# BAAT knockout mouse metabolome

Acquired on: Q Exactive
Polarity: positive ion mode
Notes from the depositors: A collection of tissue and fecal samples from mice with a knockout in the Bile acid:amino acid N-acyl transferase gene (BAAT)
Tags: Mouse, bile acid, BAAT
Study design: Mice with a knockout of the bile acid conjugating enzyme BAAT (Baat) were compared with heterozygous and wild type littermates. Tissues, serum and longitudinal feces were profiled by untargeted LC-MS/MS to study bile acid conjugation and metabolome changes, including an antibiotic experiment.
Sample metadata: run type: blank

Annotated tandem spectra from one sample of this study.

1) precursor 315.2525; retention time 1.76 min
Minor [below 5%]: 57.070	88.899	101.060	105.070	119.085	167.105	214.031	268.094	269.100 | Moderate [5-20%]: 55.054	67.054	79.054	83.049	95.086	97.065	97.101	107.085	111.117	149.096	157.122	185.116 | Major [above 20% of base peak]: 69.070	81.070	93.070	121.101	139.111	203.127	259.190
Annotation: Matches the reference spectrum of Dibutyl sebacate. Formula C18H34O4, ion [M+H]+, structure CCCCOC(=O)CCCCCCCCC(=O)OCCCC.
Assigned peaks: 259.190 C14H27O4+ from *OC(=O)CCCCCCCCC(=O)OCCCC; 203.127 C10H19O4+; 185.116 C10H17O3+; 157.122 C9H17O2+ from *CCCCC(=O)OCCCC; 149.096 C10H13O+; 139.111 C9H15O+; 121.101 C9H13+; 119.085 C9H11+; 111.117 C8H15+; 107.085 C8H11+; 105.070 C8H9+; 101.060 C5H9O2+ from *C(=O)OCCCC; 97.101 C7H13+; 97.065 C6H9O+; 95.086 C7H11+; 93.070 C7H9+; 83.049 C5H7O+; 81.070 C6H9+; 79.054 C6H7+; 69.070 C5H9+; 67.054 C5H7+; 57.070 C4H9+ from *CCCC; 55.054 C4H7+

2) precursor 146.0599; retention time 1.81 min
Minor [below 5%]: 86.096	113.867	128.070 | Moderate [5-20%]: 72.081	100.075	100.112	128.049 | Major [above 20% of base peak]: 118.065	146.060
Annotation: Ion formula C9H8NO+; adduct and structure open.
Assigned peaks: 146.060 C9H8NO+ (precursor); 128.049 C9H6N+; 118.065 C8H8N+

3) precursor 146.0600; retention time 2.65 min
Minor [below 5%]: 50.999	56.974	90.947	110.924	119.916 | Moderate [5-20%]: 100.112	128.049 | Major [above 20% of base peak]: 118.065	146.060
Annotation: Ion formula C9H8NO+; adduct and structure open. Likely class: Indoles and derivatives.
Assigned peaks: 146.060 C9H8NO+ (precursor); 128.049 C9H6N+; 118.065 C8H8N+
